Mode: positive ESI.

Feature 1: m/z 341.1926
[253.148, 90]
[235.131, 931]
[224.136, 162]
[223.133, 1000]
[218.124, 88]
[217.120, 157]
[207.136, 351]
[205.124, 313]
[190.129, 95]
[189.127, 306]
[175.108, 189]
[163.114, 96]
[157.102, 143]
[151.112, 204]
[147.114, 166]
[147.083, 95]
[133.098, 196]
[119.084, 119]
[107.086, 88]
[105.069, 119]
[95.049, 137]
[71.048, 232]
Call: Fragments: 235.131 C14H19O3+, 223.133 C13H19O3+, 207.136 C13H19O2+. Composition C18H29O6+; not identified further. Estimated probability 0.91. It comes off at 627 s.

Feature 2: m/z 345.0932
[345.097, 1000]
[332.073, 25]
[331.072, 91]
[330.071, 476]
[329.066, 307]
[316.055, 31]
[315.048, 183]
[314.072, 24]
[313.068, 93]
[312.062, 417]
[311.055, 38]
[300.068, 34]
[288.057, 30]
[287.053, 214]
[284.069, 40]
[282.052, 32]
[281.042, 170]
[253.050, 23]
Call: Fragment formulas: 329.066 C17H13O7+, 315.048 C16H11O7+, 287.053 C15H11O6+. santin, COc1ccc(-c2oc3cc(O)c(OC)c(O)c3c(=O)c2OC)cc1 or a close isomer (C18H16O7, [M+H]+). Likely class: Flavonoids. Estimated probability 1.00. It comes off at 766 s.
Ranked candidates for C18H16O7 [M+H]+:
  santin, COc1ccc(-c2oc3cc(O)c(OC)c(O)c3c(=O)c2OC)cc1 45%
  other 55%

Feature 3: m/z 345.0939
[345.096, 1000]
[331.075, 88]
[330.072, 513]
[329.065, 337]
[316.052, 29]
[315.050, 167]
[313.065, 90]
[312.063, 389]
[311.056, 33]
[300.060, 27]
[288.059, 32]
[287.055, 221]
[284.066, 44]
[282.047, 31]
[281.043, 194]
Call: Assigned ions: 329.065 C17H13O7+, 315.050 C16H11O7+, 287.055 C15H11O6+, 281.043 C16H9O5+. santin, COc1ccc(-c2oc3cc(O)c(OC)c(O)c3c(=O)c2OC)cc1 or a close isomer (C18H16O7, [M+H]+). Likely class: Flavonoids. Estimated probability 1.00. It comes off at 769 s.
Ranked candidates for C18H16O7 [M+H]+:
  santin, COc1ccc(-c2oc3cc(O)c(OC)c(O)c3c(=O)c2OC)cc1 45%
  other 55%

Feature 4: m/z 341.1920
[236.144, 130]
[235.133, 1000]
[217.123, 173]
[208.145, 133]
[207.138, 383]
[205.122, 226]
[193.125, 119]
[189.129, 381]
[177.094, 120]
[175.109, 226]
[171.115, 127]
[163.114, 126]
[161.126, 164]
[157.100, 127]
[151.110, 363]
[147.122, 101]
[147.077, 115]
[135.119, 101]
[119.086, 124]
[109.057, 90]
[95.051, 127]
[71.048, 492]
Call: Assigned ions: 235.133 C14H19O3+, 71.048 C4H7O+. Composition C18H29O6+; not identified further. Estimated probability 0.91. It comes off at 686 s.

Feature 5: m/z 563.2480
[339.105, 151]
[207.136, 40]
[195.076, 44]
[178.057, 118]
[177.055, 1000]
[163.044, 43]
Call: Fragment formulas: 339.105 C16H19O8+, 207.136 C13H19O2+, 177.055 C10H9O3+. Composition C29H39O11+; not identified further. Estimated probability 0.96. It comes off at 510 s.

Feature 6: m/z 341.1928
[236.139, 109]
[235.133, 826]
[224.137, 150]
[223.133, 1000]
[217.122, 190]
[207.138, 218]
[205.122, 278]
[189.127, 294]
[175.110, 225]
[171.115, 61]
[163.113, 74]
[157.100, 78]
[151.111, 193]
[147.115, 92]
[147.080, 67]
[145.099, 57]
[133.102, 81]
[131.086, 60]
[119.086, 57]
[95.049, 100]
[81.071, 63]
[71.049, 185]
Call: Peaks explained: 235.133 C14H19O3+, 223.133 C13H19O3+, 207.138 C13H19O2+, 205.122 C13H17O2+, 189.127 C13H17O+, 175.110 C12H15O+. Composition C18H29O6+; not identified further. Estimated probability 0.91. It comes off at 629 s.

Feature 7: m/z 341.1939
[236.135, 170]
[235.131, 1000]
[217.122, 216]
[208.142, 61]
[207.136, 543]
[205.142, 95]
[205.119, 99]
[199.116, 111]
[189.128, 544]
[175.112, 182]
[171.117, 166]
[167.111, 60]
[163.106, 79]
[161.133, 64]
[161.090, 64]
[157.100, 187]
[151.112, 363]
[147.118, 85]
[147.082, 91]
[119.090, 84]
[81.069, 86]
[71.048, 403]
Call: Peaks explained: 235.131 C14H19O3+, 207.136 C13H19O2+, 189.128 C13H17O+. Composition C18H29O6+; not identified further. Estimated probability 0.91. It comes off at 687 s.

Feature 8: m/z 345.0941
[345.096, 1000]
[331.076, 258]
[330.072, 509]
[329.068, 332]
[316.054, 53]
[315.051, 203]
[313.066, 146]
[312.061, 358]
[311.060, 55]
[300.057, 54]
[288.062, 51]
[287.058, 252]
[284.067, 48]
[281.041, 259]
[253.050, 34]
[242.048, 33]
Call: Fragments: 329.068 C17H13O7+, 315.051 C16H11O7+, 287.058 C15H11O6+, 281.041 C16H9O5+. santin, COc1ccc(-c2oc3cc(O)c(OC)c(O)c3c(=O)c2OC)cc1 or a close isomer (C18H16O7, [M+H]+). Likely class: Flavonoids. Estimated probability 1.00. It comes off at 765 s.
Ranked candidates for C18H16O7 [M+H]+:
  santin, COc1ccc(-c2oc3cc(O)c(OC)c(O)c3c(=O)c2OC)cc1 45%
  other 55%

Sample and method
Sample origin: Eremophila pungens
Instrument: micrOTOF-Q II
Study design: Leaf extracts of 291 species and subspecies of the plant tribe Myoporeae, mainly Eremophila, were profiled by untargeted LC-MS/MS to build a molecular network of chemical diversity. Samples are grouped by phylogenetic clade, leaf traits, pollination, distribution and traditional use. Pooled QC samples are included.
Setting: eremean
Phylogenetic clade: h12
Material: leaf extract
Data set: Plant tribe Myoporeae: 291 species and subspecies
Accession: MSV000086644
